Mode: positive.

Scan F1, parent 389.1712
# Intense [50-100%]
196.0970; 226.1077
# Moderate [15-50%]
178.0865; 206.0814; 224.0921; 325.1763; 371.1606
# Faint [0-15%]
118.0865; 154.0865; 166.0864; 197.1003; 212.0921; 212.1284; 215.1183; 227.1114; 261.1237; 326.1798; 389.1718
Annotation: Formula only (level 4): ion C20H25N2O6+; adduct uncertain. Observed at 251 s.
Peak assignments: m/z 389.1718 C20H25N2O6+ precursor | m/z 371.1606 C20H23N2O5+ (loss of H2O) | m/z 261.1237 C14H17N2O3+ | m/z 226.1077 C11H16NO4+ | m/z 224.0921 C11H14NO4+ | m/z 215.1183 C13H15N2O+ | m/z 212.1284 C11H18NO3+ | m/z 212.0921 C10H14NO4+ | m/z 206.0814 C11H12NO3+ | m/z 196.0970 C10H14NO3+ | m/z 178.0865 C10H12NO2+ | m/z 166.0864 C9H12NO2+ | m/z 154.0865 C8H12NO2+ | m/z 118.0865 C5H12NO2+

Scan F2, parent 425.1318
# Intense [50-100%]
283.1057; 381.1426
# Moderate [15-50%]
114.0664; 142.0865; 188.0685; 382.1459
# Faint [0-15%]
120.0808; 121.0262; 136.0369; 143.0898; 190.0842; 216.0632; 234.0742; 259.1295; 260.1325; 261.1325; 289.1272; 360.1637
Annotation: Ion C20H22N2NaO7+, likely [M+Na]+ of C20H22N2O7; structure open. Observed at 251 s.
Peak assignments: m/z 381.1426 C19H22N2NaO5+ (loss of CO2) | m/z 283.1057 C14H16N2NaO3+ | m/z 234.0742 C10H13NNaO4+ | m/z 216.0632 C10H11NNaO3+ | m/z 190.0842 C9H13NNaO2+ | m/z 188.0685 C9H11NNaO2+ | m/z 142.0865 C7H12NO2+ | m/z 136.0369 C5H7NNaO2+ | m/z 121.0262 C5H6NaO2+

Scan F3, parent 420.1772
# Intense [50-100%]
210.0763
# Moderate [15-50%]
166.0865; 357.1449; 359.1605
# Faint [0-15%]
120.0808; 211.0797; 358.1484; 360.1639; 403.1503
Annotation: Composition C20H26N3O7+; not identified further. Observed at 253 s.
Peak assignments: m/z 403.1503 C20H23N2O7+ (loss of NH3) | m/z 359.1605 C19H23N2O5+ (loss of CH3NO2) | m/z 357.1449 C19H21N2O5+ (loss of CH5NO2) | m/z 210.0763 C10H12NO4+ | m/z 166.0865 C9H12NO2+

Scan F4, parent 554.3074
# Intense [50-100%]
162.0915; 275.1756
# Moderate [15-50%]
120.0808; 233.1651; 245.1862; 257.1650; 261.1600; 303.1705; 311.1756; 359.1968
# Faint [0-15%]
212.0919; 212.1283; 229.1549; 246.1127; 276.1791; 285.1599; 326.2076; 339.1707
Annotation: Ion C27H44N3O9+, likely [M+H]+ of C27H43N3O9; structure open. Observed at 256 s.
Peak assignments: m/z 359.1968 C20H27N2O4+ | m/z 326.2076 C16H28N3O4+ | m/z 303.1705 C17H23N2O3+ | m/z 285.1599 C17H21N2O2+ | m/z 275.1756 C16H23N2O2+ | m/z 261.1600 C15H21N2O2+ | m/z 257.1650 C16H21N2O+ | m/z 246.1127 C14H16NO3+ | m/z 245.1862 C12H25N2O3+ | m/z 233.1651 C14H21N2O+ | m/z 229.1549 C11H21N2O3+ | m/z 212.1283 C11H18NO3+ | m/z 212.0919 C10H14NO4+ | m/z 162.0915 C10H12NO+

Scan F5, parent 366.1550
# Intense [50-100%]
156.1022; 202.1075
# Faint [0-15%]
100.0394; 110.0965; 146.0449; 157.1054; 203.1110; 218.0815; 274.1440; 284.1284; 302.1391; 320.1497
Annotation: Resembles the [M+H]+ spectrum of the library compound (CC(=O)OCC(NC(CC(C)C)C(=O)O)C(=O)O, m/z 262.1285); the precursor differs by +C7H4O. So [M+H]+ of C18H23NO7. The scaffold is a hypothesis. Observed at 257 s.
Peak assignments: m/z 320.1497 C17H22NO5+ (loss of CH2O2) | m/z 274.1440 C16H20NO3+ (loss of C2H4O4) | m/z 218.0815 C12H12NO3+ | m/z 202.1075 C9H16NO4+ | m/z 156.1022 C8H14NO2+ | m/z 146.0449 C5H8NO4+ | m/z 110.0965 C7H12N+ | m/z 100.0394 C4H6NO2+

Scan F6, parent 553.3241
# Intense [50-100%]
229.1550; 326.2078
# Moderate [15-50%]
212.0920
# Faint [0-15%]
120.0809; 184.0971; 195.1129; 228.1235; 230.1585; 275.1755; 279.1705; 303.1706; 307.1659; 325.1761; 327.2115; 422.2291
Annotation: Ion C27H45N4O8+, likely [M+H]+ of C27H44N4O8; structure open. Observed at 261 s.
Peak assignments: m/z 326.2078 C16H28N3O4+ | m/z 325.1761 C16H25N2O5+ | m/z 229.1550 C11H21N2O3+ | m/z 212.0920 C10H14NO4+ | m/z 184.0971 C9H14NO3+

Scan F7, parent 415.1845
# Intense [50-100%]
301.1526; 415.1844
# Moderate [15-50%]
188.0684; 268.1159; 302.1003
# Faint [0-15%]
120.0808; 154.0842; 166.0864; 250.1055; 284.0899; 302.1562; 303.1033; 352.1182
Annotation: Ion C20H28N2NaO6+, likely [M+Na]+ of C20H28N2O6; structure open. Observed at 262 s.
Peak assignments: m/z 415.1844 C20H28N2NaO6+ precursor | m/z 302.1003 C14H17NNaO5+ | m/z 301.1526 C15H22N2NaO3+ | m/z 268.1159 C11H19NNaO5+ | m/z 188.0684 C9H11NNaO2+
Candidates for C20H28N2O6 [M+Na]+, with the chance of each: 0.09 CC(C)CC(NC(=O)C(Cc1ccccc1)NC(=O)CCCC(=O)O)C(=O)O (in silico) | 0.05 CC(C)CC(NC(=O)CCCC(=O)O)C(=O)NC(Cc1ccccc1)C(=O)O (in silico) | 0.86 something else

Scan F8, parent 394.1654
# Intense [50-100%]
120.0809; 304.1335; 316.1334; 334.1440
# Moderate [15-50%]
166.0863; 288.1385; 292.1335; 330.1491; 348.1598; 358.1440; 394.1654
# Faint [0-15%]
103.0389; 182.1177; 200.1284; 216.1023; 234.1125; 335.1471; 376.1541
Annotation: Ion C23H24NO5+, likely [M+H]+ of C23H23NO5; structure open. Observed at 267 s.
Peak assignments: m/z 394.1654 C23H24NO5+ precursor | m/z 376.1541 C23H22NO4+ (loss of H2O) | m/z 358.1440 C23H20NO3+ (loss of 2 H2O) | m/z 348.1598 C22H22NO3+ (loss of CH2O2) | m/z 334.1440 C21H20NO3+ (loss of C2H4O2) | m/z 330.1491 C22H20NO2+ (loss of CH2O2 + H2O) | m/z 316.1334 C21H18NO2+ (loss of C2H6O3) | m/z 304.1335 C20H18NO2+ (loss of C3H6O3) | m/z 292.1335 C19H18NO2+ | m/z 288.1385 C20H18NO+ | m/z 234.1125 C13H16NO3+ | m/z 216.1023 C13H14NO2+ | m/z 182.1177 C10H16NO2+ | m/z 166.0863 C9H12NO2+ | m/z 103.0389 C4H7O3+

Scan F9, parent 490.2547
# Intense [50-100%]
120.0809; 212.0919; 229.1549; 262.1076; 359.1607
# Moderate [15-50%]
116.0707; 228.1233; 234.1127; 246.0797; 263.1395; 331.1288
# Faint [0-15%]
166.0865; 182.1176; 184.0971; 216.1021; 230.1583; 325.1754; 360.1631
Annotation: Ion C25H36N3O7+, likely [M+H]+ of C25H35N3O7; structure open. Observed at 268 s.
Peak assignments: m/z 359.1607 C19H23N2O5+ | m/z 331.1288 C17H19N2O5+ | m/z 325.1754 C16H25N2O5+ | m/z 263.1395 C14H19N2O3+ | m/z 262.1076 C14H16NO4+ | m/z 246.0797 C16H10N2O+• | m/z 234.1127 C13H16NO3+ | m/z 229.1549 C11H21N2O3+ | m/z 228.1233 C11H18NO4+ | m/z 216.1021 C13H14NO2+ | m/z 212.0919 C10H14NO4+ | m/z 184.0971 C9H14NO3+ | m/z 182.1176 C10H16NO2+ | m/z 166.0865 C9H12NO2+ | m/z 116.0707 C5H10NO2+

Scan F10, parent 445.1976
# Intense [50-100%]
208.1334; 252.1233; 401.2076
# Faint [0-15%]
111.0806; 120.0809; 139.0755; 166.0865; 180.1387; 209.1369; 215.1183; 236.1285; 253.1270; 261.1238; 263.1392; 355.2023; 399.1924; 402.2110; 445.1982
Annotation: Ion C23H29N2O7+, likely [M+H]+ of C23H28N2O7; structure open. Observed at 272 s.
Peak assignments: m/z 445.1982 C23H29N2O7+ precursor | m/z 401.2076 C22H29N2O5+ (loss of CO2) | m/z 399.1924 C22H27N2O5+ (loss of CH2O2) | m/z 355.2023 C21H27N2O3+ (loss of C2H2O4) | m/z 263.1392 C14H19N2O3+ | m/z 261.1238 C14H17N2O3+ | m/z 252.1233 C13H18NO4+ | m/z 215.1183 C13H15N2O+ | m/z 208.1334 C12H18NO2+

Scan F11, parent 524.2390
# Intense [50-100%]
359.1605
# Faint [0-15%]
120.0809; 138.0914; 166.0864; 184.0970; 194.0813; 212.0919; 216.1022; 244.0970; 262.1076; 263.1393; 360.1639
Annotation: Ion C28H34N3O7+, likely [M+H]+ of C28H33N3O7; structure open. Class: Carboxylic acids and derivatives. Observed at 278 s.
Peak assignments: m/z 359.1605 C19H23N2O5+ | m/z 263.1393 C14H19N2O3+ | m/z 262.1076 C14H16NO4+ | m/z 216.1022 C13H14NO2+ | m/z 212.0919 C10H14NO4+ | m/z 166.0864 C9H12NO2+

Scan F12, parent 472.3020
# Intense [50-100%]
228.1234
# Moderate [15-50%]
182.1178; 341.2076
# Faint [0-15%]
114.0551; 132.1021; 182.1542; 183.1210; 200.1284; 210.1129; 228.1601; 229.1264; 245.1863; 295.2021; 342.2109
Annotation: Ion C23H42N3O7+, likely [M+H]+ of C23H41N3O7; structure open. Observed at 291 s.
Peak assignments: m/z 341.2076 C17H29N2O5+ | m/z 245.1863 C12H25N2O3+ | m/z 228.1601 C12H22NO3+ | m/z 228.1234 C11H18NO4+ | m/z 200.1284 C10H18NO3+ | m/z 182.1178 C10H16NO2+ | m/z 132.1021 C6H14NO2+ | m/z 114.0551 C5H8NO2+

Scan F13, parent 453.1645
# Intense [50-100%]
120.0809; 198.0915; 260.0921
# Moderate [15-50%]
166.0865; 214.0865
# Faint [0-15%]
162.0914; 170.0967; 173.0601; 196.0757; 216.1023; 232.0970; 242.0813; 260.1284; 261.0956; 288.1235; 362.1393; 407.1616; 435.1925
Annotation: Ion C24H25N2O7+, likely [M+H]+ of C24H24N2O7; structure open. Observed at 301 s.
Peak assignments: m/z 407.1616 C23H23N2O5+ (loss of CH2O2) | m/z 362.1393 C22H20NO4+ (loss of C2H5NO3) | m/z 288.1235 C16H18NO4+ | m/z 260.1284 C15H18NO3+ | m/z 260.0921 C14H14NO4+ | m/z 242.0813 C14H12NO3+ | m/z 232.0970 C13H14NO3+ | m/z 216.1023 C13H14NO2+ | m/z 214.0865 C13H12NO2+ | m/z 198.0915 C13H12NO+ | m/z 196.0757 C13H10NO+ | m/z 173.0601 C11H9O2+ | m/z 170.0967 C12H12N+ | m/z 166.0865 C9H12NO2+ | m/z 162.0914 C10H12NO+

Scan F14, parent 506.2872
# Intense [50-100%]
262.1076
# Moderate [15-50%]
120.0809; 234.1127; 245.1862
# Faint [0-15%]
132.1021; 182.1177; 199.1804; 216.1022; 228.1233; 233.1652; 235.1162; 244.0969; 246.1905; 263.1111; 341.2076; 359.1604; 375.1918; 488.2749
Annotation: Ion C26H40N3O7+, likely [M+H]+ of C26H39N3O7; structure open. Observed at 302 s.
Peak assignments: m/z 375.1918 C20H27N2O5+ | m/z 359.1604 C19H23N2O5+ | m/z 341.2076 C17H29N2O5+ | m/z 262.1076 C14H16NO4+ | m/z 245.1862 C12H25N2O3+ | m/z 244.0969 C14H14NO3+ | m/z 234.1127 C13H16NO3+ | m/z 228.1233 C11H18NO4+ | m/z 216.1022 C13H14NO2+ | m/z 182.1177 C10H16NO2+

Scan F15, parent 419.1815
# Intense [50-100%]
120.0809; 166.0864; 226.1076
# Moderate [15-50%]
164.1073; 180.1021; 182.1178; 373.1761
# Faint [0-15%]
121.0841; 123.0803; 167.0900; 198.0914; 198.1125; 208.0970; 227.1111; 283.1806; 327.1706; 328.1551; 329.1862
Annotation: Ion C21H27N2O7+, likely [M+H]+ of C21H26N2O7; structure open. Observed at 310 s.
Peak assignments: m/z 373.1761 C20H25N2O5+ (loss of CH2O2) | m/z 328.1551 C19H22NO4+ (loss of C2H5NO3) | m/z 283.1806 C18H23N2O+ | m/z 226.1076 C11H16NO4+ | m/z 208.0970 C11H14NO3+ | m/z 198.1125 C10H16NO3+ | m/z 198.0914 C13H12NO+ | m/z 182.1178 C10H16NO2+ | m/z 180.1021 C10H14NO2+ | m/z 166.0864 C9H12NO2+ | m/z 164.1073 C10H14NO+

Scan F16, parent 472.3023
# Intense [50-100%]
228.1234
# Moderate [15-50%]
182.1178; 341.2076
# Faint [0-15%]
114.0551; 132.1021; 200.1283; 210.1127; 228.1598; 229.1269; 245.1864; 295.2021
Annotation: Ion C23H42N3O7+, likely [M+H]+ of C23H41N3O7; structure open. Observed at 312 s.
Peak assignments: m/z 341.2076 C17H29N2O5+ | m/z 245.1864 C12H25N2O3+ | m/z 228.1234 C11H18NO4+ | m/z 200.1283 C10H18NO3+ | m/z 182.1178 C10H16NO2+ | m/z 114.0551 C5H8NO2+

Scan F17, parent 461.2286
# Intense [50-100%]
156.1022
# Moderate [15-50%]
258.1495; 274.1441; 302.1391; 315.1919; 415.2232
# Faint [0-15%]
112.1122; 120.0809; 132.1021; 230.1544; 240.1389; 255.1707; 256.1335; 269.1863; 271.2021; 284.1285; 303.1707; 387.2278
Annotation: Ion C24H33N2O7+, likely [M+H]+ of C24H32N2O7; structure open. Observed at 317 s.
Peak assignments: m/z 415.2232 C23H31N2O5+ (loss of CH2O2) | m/z 387.2278 C22H31N2O4+ (loss of C2H2O3) | m/z 315.1919 C15H27N2O5+ | m/z 303.1707 C17H23N2O3+ | m/z 302.1391 C17H20NO4+ | m/z 284.1285 C17H18NO3+ | m/z 274.1441 C16H20NO3+ | m/z 271.2021 C14H27N2O3+ | m/z 269.1863 C14H25N2O3+ | m/z 258.1495 C16H20NO2+ | m/z 256.1335 C16H18NO2+ | m/z 255.1707 C13H23N2O3+ | m/z 240.1389 C16H18NO+ | m/z 230.1544 C15H20NO+ | m/z 156.1022 C8H14NO2+ | m/z 132.1021 C6H14NO2+ | m/z 112.1122 C7H14N+

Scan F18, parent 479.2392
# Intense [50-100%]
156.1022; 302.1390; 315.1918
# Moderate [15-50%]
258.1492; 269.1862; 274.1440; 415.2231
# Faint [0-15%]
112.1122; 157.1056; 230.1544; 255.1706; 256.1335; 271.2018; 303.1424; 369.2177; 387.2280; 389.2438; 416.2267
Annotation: Ion C24H35N2O8+, likely [M+H]+ of C24H34N2O8; structure open. Observed at 317 s.
Peak assignments: m/z 415.2231 C23H31N2O5+ (loss of CH2O2 + H2O) | m/z 389.2438 C22H33N2O4+ (loss of C2H2O4) | m/z 387.2280 C22H31N2O4+ (loss of C2H4O4) | m/z 369.2177 C22H29N2O3+ | m/z 315.1918 C15H27N2O5+ | m/z 302.1390 C17H20NO4+ | m/z 274.1440 C16H20NO3+ | m/z 271.2018 C14H27N2O3+ | m/z 269.1862 C14H25N2O3+ | m/z 258.1492 C16H20NO2+ | m/z 256.1335 C16H18NO2+ | m/z 255.1706 C13H23N2O3+ | m/z 230.1544 C15H20NO+ | m/z 156.1022 C8H14NO2+ | m/z 112.1122 C7H14N+

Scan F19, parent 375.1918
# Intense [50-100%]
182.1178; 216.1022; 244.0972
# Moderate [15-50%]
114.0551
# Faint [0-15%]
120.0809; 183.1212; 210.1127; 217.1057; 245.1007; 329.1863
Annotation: Ion C20H27N2O5+, likely [M+H]+ of C20H26N2O5; structure open. Observed at 319 s.
Peak assignments: m/z 329.1863 C19H25N2O3+ (loss of CH2O2) | m/z 244.0972 C14H14NO3+ | m/z 216.1022 C13H14NO2+ | m/z 210.1127 C11H16NO3+ | m/z 182.1178 C10H16NO2+ | m/z 114.0551 C5H8NO2+

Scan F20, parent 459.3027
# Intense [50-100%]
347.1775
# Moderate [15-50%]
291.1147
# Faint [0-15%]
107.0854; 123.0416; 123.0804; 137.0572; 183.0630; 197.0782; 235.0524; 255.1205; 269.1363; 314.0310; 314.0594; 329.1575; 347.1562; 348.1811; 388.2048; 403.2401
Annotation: Ion C28H44O3P+, likely [M+H]+ of C28H43O3P; structure open. Observed at 530 s.
Peak assignments: m/z 403.2401 C24H36O3P+ (loss of C4H8) | m/z 347.1775 C20H28O3P+ | m/z 291.1147 C16H20O3P+ | m/z 235.0524 C12H12O3P+
Candidates for C28H43O3P [M+H]+, with the chance of each: 0.47 bis(2,4-ditert-butylphenyl) hydrogen phosphite, CC(C)(C)c1ccc(OP(O)Oc2ccc(C(C)(C)C)cc2C(C)(C)C)c(C(C)(C)C)c1 | 0.04 bis(3,4-ditert-butylphenyl) hydrogen phosphite, CC(C)(C)c1ccc(OP(O)Oc2ccc(C(C)(C)C)c(C(C)(C)C)c2)cc1C(C)(C)C | 0.04 bis(2,6-ditert-butylphenyl) hydrogen phosphite, CC(C)(C)c1cccc(C(C)(C)C)c1OP(O)Oc1c(C(C)(C)C)cccc1C(C)(C)C | 0.45 something else

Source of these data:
Sample origin: Filimonas sp. YR581
Acquired on: Q Exactive
Medium: R2A
Method: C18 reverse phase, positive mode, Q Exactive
Material: culture supernatant
Strain: Filimonas sp. YR581
Extract: methanol-water (1:1)
Title: Populus trees 153 microbial isolates
